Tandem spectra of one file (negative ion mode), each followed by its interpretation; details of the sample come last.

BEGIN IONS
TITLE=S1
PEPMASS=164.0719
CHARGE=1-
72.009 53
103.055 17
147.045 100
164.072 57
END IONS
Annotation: Phenylalanine, NC(Cc1ccccc1)C(=O)O; C9H11NO2, [M-H]-. No standard was run. Class: Carboxylic acids and derivatives. (p = 0.97). RT 5.2 min. Collision energy 77.
Structure candidates for C9H11NO2 [M-H]-, most likely first: Phenylalanine, NC(Cc1ccccc1)C(=O)O: 0.97; not listed: 0.03
Peak formulas, by exact mass: 72.009 = C2H2NO2-; 103.055 = C8H7-; 147.045 = C9H7O2-; 164.072 = precursor

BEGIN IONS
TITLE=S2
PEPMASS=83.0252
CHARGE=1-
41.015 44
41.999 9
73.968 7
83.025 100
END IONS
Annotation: Composition C3H3N2O-; not identified further. (p = 1.00). RT 5.2 min. Collision energy 77.
Structure candidates for C3H4N2O [M-H]-, most likely first: 1,3-Dihydroimidazol-2-one, O=c1[nH]cc[nH]1: 0.30; Cyanoacetamide, N#CCC(N)=O: 0.04; 4H-1,3-oxazol-5-imine, N=C1CN=CO1: 0.04; not listed: 0.62
Peak formulas, by exact mass: 41.999 = CNO-; 83.025 = precursor

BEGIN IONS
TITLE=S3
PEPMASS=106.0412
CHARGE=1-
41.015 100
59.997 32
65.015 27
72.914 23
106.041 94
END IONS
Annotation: C5H4N3-; most likely C5H5N3 as [M-H]-. No structure assigned. (p = 0.94). RT 5.2 min. Collision energy 77.
Peak formulas, by exact mass: 65.015 = C3HN2-; 106.041 = precursor

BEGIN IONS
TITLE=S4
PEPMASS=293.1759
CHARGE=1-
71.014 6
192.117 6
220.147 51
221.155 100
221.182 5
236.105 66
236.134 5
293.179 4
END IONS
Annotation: Not annotated. RT 5.2 min. Collision energy 77.

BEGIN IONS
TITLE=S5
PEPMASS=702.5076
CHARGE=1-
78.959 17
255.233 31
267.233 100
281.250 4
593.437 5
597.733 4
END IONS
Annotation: [M-H]- of PE 16:0_17:1, C38H74NO8P (rule-based lipid annotation). RT 5.2 min. Collision energy 77.
Peak formulas, by exact mass: 78.959 = O3P-; 255.233 = C16H31O2-; 267.233 = C17H31O2-; 281.250 = C18H33O2-

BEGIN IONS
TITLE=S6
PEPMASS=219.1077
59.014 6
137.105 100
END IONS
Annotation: Not annotated. RT 5.2 min. Collision energy 77.

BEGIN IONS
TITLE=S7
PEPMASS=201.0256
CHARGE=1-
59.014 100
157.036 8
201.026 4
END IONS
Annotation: Unassigned. RT 5.3 min. Collision energy 77.

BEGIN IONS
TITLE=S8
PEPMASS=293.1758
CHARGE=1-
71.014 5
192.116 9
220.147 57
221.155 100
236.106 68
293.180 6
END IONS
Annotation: Unknown. RT 5.3 min. Collision energy 77.

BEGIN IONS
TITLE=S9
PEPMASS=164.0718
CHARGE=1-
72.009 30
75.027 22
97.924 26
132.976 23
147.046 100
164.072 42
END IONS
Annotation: C9H10NO2-; most likely C9H11NO2 as [M-H]-. No structure assigned. (p = 0.97). RT 5.3 min. Collision energy 77.
Structure candidates for C9H11NO2 [M-H]-, most likely first: Phenylalanine, NC(Cc1ccccc1)C(=O)O: 0.48; not listed: 0.52
Peak formulas, by exact mass: 72.009 = C2H2NO2-; 147.046 = C9H7O2-; 164.072 = precursor

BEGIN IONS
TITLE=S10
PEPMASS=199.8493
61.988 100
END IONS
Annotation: No confident match or formula. RT 5.3 min. Collision energy 77.

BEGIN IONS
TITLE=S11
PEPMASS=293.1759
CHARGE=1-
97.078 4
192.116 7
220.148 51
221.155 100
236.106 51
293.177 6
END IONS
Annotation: Precursor ion composition C17H25O4-; no structure assigned. RT 5.3 min. Collision energy 77.
Peak formulas, by exact mass: 220.148 = C14H20O2-•; 221.155 = C14H21O2-; 236.106 = C13H16O4-•; 293.177 = precursor

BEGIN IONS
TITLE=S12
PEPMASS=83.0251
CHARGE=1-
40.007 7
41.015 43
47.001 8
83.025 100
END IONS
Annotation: C3H3N2O-; most likely C3H4N2O as [M-H]-. No structure assigned. (p = 0.96). RT 5.3 min. Collision energy 77.
Structure candidates for C3H4N2O [M-H]-, most likely first: N-cyanoacetamide, CC(=O)NC#N: 0.43; not listed: 0.57

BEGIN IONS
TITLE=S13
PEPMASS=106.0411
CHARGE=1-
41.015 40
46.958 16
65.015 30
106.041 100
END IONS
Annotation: C5H4N3-; most likely C5H5N3 as [M-H]-. No structure assigned. (p = 0.91). RT 5.4 min. Collision energy 77.
Peak formulas, by exact mass: 65.015 = C3HN2-; 106.041 = precursor

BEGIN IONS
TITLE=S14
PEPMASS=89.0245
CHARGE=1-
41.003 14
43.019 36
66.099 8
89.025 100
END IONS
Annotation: Composition C3H5O3-; not identified further. (p = 1.00). RT 5.4 min. Collision energy 77.
Peak formulas, by exact mass: 41.003 = C2HO-; 43.019 = C2H3O-; 89.025 = precursor

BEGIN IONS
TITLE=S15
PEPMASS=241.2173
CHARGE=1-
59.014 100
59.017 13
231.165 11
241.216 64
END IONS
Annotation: C15H29O2-; most likely C15H30O2 as [M-H]-. No structure assigned. (p = 0.90). RT 5.4 min. Collision energy 77.
Structure candidates for C15H30O2 [M-H]-, most likely first: Tridecyl acetate, CCCCCCCCCCCCCOC(C)=O: 0.16; 11-methyldodecyl acetate, CC(=O)OCCCCCCCCCCC(C)C: 0.08; 2-tridecanyl acetate, CCCCCCCCCCCC(C)OC(C)=O: 0.04; not listed: 0.72
Peak formulas, by exact mass: 59.014 = C2H3O2-; 241.216 = precursor

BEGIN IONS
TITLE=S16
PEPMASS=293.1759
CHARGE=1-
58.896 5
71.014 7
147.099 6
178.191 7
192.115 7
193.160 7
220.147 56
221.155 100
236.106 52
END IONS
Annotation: No confident match or formula. RT 5.5 min. Collision energy 77.

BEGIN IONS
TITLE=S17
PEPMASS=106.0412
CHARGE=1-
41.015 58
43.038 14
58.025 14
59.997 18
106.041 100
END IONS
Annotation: Composition C5H4N3-; not identified further. (p = 0.97). RT 5.5 min. Collision energy 77.
Structure candidates for C5H5N3 [M-H]-, most likely first: pyridine-2,5-diimine, N=C1C=CC(=N)N=C1: 0.16; not listed: 0.84

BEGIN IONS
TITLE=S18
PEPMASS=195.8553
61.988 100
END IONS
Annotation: Unknown. RT 5.5 min. Collision energy 77.

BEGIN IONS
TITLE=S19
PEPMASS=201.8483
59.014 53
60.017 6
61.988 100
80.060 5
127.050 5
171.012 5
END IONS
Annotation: No annotation. RT 5.5 min. Collision energy 77.

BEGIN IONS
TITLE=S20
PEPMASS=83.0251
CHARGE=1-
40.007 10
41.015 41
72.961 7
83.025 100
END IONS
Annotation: Composition C3H3N2O-; not identified further. (p = 1.00). RT 5.5 min. Collision energy 77.
Structure candidates for C3H4N2O [M-H]-, most likely first: 1,3-Dihydroimidazol-2-one, O=c1[nH]cc[nH]1: 0.30; Cyanoacetamide, N#CCC(N)=O: 0.05; 4H-1,3-oxazol-5-imine, N=C1CN=CO1: 0.05; not listed: 0.60

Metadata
Source: Escherichia coli
Mass spectrometer: Thermo Orbitrap Exploris 240
Dose: 4x MIC
Time: 2 h
Strain: clinical isolate
Material: bacterial cell pellet
Run details: timepoint: 2h; treatment: 4MIC CZA - 0MIC TGC
Data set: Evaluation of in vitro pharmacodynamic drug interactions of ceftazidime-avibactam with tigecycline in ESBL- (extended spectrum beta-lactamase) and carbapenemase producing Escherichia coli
